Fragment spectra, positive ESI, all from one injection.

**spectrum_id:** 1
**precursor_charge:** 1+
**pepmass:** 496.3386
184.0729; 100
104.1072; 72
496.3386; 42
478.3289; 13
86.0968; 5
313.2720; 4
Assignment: lysophosphatidylcholine; LPC 16:0; C24H50NO7P; [M+H]+. It comes off at 6.5 min. Collision energy 25.
Assigned peaks: 86.0968 C5H12N+ | 104.1072 C5H14NO+ | 184.0729 C5H15NO4P+ | 478.3289 C24H49NO6P+ (H2O lost) | 496.3386 C24H51NO7P+ precursor

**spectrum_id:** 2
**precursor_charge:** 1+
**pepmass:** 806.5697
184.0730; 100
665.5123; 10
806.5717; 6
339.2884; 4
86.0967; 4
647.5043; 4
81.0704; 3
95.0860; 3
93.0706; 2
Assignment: phosphatidylcholine; PC 38:6; C46H80NO8P; [M+H]+. It comes off at 6.5 min. Collision energy 25.
Assigned peaks: 86.0967 C5H12N+ | 184.0730 C5H15NO4P+ | 806.5717 C46H81NO8P+ precursor

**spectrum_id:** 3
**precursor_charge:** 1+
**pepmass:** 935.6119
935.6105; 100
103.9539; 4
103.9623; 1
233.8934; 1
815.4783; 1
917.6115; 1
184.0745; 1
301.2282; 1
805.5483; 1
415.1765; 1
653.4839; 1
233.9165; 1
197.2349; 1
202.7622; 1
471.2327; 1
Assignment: Not annotated. It comes off at 6.6 min. Collision energy 25.

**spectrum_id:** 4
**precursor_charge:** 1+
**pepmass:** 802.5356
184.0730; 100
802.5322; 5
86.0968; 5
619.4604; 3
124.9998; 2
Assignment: Lipid: PC 38:8 (C46H76NO8P, [M+H]+). It comes off at 6.6 min. Collision energy 25.
Assigned peaks: 86.0968 C5H12N+ | 184.0730 C5H15NO4P+ | 802.5322 C46H77NO8P+ precursor

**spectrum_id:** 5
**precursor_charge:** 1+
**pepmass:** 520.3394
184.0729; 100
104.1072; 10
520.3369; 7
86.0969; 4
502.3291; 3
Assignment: lysophosphatidylcholine; LPC 18:2; C26H50NO7P; [M+H]+. It comes off at 6.6 min. Collision energy 25.
Assigned peaks: 104.1072 C5H14NO+ | 184.0729 C5H15NO4P+ | 520.3369 C26H51NO7P+ precursor

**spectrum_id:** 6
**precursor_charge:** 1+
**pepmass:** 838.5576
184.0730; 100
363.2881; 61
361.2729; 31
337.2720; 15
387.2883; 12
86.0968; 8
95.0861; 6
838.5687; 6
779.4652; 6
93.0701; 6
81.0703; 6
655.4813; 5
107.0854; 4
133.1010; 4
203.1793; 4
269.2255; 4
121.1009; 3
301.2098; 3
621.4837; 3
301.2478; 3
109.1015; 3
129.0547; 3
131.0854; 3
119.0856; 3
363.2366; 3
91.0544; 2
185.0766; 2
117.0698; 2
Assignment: Ion C46H81NO10P+, likely [M+H]+ of C46H80NO10P; structure open. Class: Glycerophospholipids. It comes off at 6.6 min. Collision energy 25.
Assigned peaks: 81.0703 C6H9+ | 86.0968 C5H12N+ | 93.0701 C7H9+ | 95.0861 C7H11+ | 107.0854 C8H11+ | 133.1010 C10H13+ | 184.0730 C5H15NO4P+ | 361.2729 C23H37O3+ | 387.2883 C25H39O3+ | 838.5687 C46H81NO10P+ precursor

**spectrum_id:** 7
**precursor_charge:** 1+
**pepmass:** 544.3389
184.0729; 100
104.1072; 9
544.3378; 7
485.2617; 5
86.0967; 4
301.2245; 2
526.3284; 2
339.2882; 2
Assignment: lysophosphatidylcholine; LPC 20:4; C28H50NO7P; [M+H]+. The chain is known only by its carbons and double bonds. It comes off at 6.6 min. Collision energy 25.
Assigned peaks: 104.1072 C5H14NO+ | 184.0729 C5H15NO4P+ | 544.3378 C28H51NO7P+ precursor

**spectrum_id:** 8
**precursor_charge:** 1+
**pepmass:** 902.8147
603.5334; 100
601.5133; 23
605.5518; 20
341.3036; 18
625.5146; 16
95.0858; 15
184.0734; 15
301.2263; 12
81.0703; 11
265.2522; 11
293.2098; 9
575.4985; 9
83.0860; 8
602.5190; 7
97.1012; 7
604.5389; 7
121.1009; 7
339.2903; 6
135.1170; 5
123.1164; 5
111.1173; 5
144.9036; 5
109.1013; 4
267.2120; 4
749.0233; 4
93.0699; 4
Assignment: [M+NH4]+ of TG 54:3, C57H104O6 (rule-based lipid annotation). It comes off at 6.6 min. Collision energy 25.
Assigned peaks: 81.0703 C6H9+ | 83.0860 C6H11+ | 95.0858 C7H11+ | 97.1012 C7H13+ | 109.1013 C8H13+ | 111.1173 C8H15+ | 121.1009 C9H13+ | 123.1164 C9H15+ | 135.1170 C10H15+ | 265.2522 C18H33O+ | 267.2120 C20H27+ | 339.2903 C21H39O3+ | 603.5334 C39H71O4+ | 605.5518 C39H73O4+

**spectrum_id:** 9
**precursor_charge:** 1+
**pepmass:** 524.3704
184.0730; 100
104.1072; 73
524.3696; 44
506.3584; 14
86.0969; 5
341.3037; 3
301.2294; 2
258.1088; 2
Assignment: [M+H]+ of LPC 18:0, C26H54NO7P (rule-based lipid annotation). It comes off at 6.6 min. Collision energy 25.
Assigned peaks: 86.0969 C5H12N+ | 104.1072 C5H14NO+ | 184.0730 C5H15NO4P+ | 524.3696 C26H55NO7P+ precursor

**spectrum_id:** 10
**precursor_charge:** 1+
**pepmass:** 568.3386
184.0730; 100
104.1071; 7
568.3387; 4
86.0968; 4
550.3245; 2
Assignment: Level 3: LPC 22:6 | C30H50NO7P | [M+H]+. It comes off at 6.6 min. Collision energy 25.
Assigned peaks: 104.1071 C5H14NO+ | 184.0730 C5H15NO4P+ | 568.3387 C30H51NO7P+ precursor

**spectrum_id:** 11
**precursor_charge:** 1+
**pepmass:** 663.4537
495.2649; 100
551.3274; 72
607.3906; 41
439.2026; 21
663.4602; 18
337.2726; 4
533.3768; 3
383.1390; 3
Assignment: [M+H]+, C42H63O4P, CC(C)(C)c1ccc(OP(=O)(Oc2ccc(C(C)(C)C)cc2C(C)(C)C)Oc2ccc(C(C)(C)C)cc2C(C)(C)C)c(C(C)(C)C)c1, Tris(2,4-di-tert-butylphenyl)phosphate [level 2]. Class: Organic acids and derivatives / Organic phosphoric acids and derivatives. It comes off at 6.6 min. Collision energy 25.
Assigned peaks: 439.2026 C26H32O4P+ | 495.2649 C30H40O4P+ | 551.3274 C34H48O4P+ | 607.3906 C38H56O4P+ (C4H8 lost) | 663.4602 C42H64O4P+ precursor

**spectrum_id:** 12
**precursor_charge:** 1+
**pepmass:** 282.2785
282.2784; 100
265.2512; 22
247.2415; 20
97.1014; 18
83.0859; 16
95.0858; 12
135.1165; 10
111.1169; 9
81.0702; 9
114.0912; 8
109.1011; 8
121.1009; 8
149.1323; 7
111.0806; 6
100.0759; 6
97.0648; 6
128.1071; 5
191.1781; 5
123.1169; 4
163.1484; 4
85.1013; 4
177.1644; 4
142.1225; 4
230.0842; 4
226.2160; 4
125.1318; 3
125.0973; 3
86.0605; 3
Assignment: FA 18:1 amide, C18H35NO, [M+H]+ (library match). Compound class: fatty acid amide. It comes off at 6.6 min. Collision energy 25.
Assigned peaks: 81.0702 C6H9+ | 83.0859 C6H11+ | 85.1013 C6H13+ | 86.0605 C4H8NO+ | 95.0858 C7H11+ | 97.0648 C6H9O+ | 97.1014 C7H13+ | 100.0759 C5H10NO+ | 109.1011 C8H13+ | 111.0806 C7H11O+ | 111.1169 C8H15+ | 114.0912 C6H12NO+ | 121.1009 C9H13+ | 123.1169 C9H15+ | 125.0973 C8H13O+ | 125.1318 C9H17+ | 128.1071 C7H14NO+ | 135.1165 C10H15+ | 142.1225 C8H16NO+ | 149.1323 C11H17+ | 226.2160 C14H28NO+ (C4H8 lost) | 247.2415 C18H31+ (H2O + NH3 lost) | 282.2784 C18H36NO+ precursor

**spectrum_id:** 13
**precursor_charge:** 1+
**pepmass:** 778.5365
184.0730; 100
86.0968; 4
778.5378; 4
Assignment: Ion C44H77NO8P+, likely [M+H]+ of C44H76NO8P; structure open. Class: Glycerophospholipids. It comes off at 6.6 min. Collision energy 25.
Assigned peaks: 86.0968 C5H12N+ | 184.0730 C5H15NO4P+ | 778.5378 C44H77NO8P+ precursor

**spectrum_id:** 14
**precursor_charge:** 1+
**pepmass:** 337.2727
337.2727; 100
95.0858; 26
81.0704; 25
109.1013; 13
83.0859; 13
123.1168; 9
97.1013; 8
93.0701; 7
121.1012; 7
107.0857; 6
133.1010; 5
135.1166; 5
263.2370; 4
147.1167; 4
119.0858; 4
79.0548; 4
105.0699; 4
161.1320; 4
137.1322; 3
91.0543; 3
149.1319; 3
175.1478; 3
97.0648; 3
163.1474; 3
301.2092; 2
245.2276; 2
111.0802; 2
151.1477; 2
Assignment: Ion formula C21H37O3+; adduct and structure open. Possibly formed in the source. It comes off at 6.6 min. Collision energy 25.
Assigned peaks: 79.0548 C6H7+ | 81.0704 C6H9+ | 83.0859 C6H11+ | 91.0543 C7H7+ | 93.0701 C7H9+ | 95.0858 C7H11+ | 97.0648 C6H9O+ | 97.1013 C7H13+ | 105.0699 C8H9+ | 107.0857 C8H11+ | 109.1013 C8H13+ | 111.0802 C7H11O+ | 119.0858 C9H11+ | 121.1012 C9H13+ | 123.1168 C9H15+ | 133.1010 C10H13+ | 135.1166 C10H15+ | 137.1322 C10H17+ | 147.1167 C11H15+ | 149.1319 C11H17+ | 151.1477 C11H19+ | 161.1320 C12H17+ | 163.1474 C12H19+ | 175.1478 C13H19+ | 245.2276 C18H29+ (C3H8O3 lost) | 263.2370 C18H31O+ (C3H6O2 lost) | 337.2727 C21H37O3+ precursor

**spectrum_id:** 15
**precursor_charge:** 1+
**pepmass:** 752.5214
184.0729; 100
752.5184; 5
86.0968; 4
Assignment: [M+H]+ of PC 34:5, C42H74NO8P. It comes off at 6.6 min. Collision energy 25.
Assigned peaks: 86.0968 C5H12N+ | 184.0729 C5H15NO4P+ | 752.5184 C42H75NO8P+ precursor

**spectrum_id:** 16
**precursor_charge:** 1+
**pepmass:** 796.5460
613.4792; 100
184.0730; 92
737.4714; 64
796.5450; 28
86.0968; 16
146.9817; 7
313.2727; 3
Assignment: Ion formula C42H80NNaO9P+; adduct and structure open. Class: Glycerophospholipids. This ion alone may not settle the call. It comes off at 6.6 min. Collision energy 25.
Assigned peaks: 86.0968 C5H12N+ | 146.9817 C2H5NaO4P+ | 737.4714 C39H71NaO9P+ (C3H9N lost) | 796.5450 C42H80NNaO9P+ precursor

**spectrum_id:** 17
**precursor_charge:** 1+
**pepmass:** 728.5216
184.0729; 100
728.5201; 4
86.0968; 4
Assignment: [M+H]+ of PC 32:3, C40H74NO8P. It comes off at 6.6 min. Collision energy 25.
Assigned peaks: 86.0968 C5H12N+ | 184.0729 C5H15NO4P+ | 728.5201 C40H75NO8P+ precursor

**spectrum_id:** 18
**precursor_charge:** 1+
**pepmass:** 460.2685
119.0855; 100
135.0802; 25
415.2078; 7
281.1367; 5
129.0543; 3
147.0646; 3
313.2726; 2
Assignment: No annotation. It comes off at 6.6 min. Collision energy 25.

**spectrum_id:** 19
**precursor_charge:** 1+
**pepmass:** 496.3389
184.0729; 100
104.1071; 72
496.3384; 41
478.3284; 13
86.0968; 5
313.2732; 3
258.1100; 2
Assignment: Lipid: LPC 16:0 (C24H50NO7P, [M+H]+). It comes off at 6.6 min. Collision energy 25.
Assigned peaks: 86.0968 C5H12N+ | 104.1071 C5H14NO+ | 184.0729 C5H15NO4P+ | 478.3284 C24H49NO6P+ (H2O lost) | 496.3384 C24H51NO7P+ precursor

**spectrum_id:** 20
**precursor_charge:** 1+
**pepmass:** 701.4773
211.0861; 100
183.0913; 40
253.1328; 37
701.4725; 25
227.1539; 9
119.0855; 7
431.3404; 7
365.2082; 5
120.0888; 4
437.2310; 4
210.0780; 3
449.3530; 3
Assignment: Not annotated. It comes off at 6.7 min. Collision energy 25.

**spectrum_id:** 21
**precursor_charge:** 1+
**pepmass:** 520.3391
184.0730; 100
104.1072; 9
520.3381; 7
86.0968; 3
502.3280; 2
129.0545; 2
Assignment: Lipid: LPC 18:2 (C26H50NO7P, [M+H]+). It comes off at 6.7 min. Collision energy 25.
Assigned peaks: 104.1072 C5H14NO+ | 184.0730 C5H15NO4P+ | 520.3381 C26H51NO7P+ precursor

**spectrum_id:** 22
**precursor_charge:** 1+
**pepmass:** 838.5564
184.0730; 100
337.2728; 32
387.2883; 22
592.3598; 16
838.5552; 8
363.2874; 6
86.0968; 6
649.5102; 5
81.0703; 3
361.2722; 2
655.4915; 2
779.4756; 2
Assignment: Ion C46H81NO10P+, likely [M+H]+ of C46H80NO10P; structure open. Class: Glycerophospholipids. It comes off at 6.7 min. Collision energy 25.
Assigned peaks: 86.0968 C5H12N+ | 184.0730 C5H15NO4P+ | 337.2728 C21H37O3+ | 387.2883 C25H39O3+ | 592.3598 C29H55NO9P+ | 838.5552 C46H81NO10P+ precursor

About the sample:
Species: Mus musculus
Acquired on: Thermo Q Exactive Plus Orbitrap
Sample: material: liver; method: positive mode, reversed phase C18; genotype: wild type; treatment: 24 h fasting, no NAC; chromatography: Reversed phase; ACQUITY UPLC CSH C18 (100 x 2.1mm,1.7um)
Dataset: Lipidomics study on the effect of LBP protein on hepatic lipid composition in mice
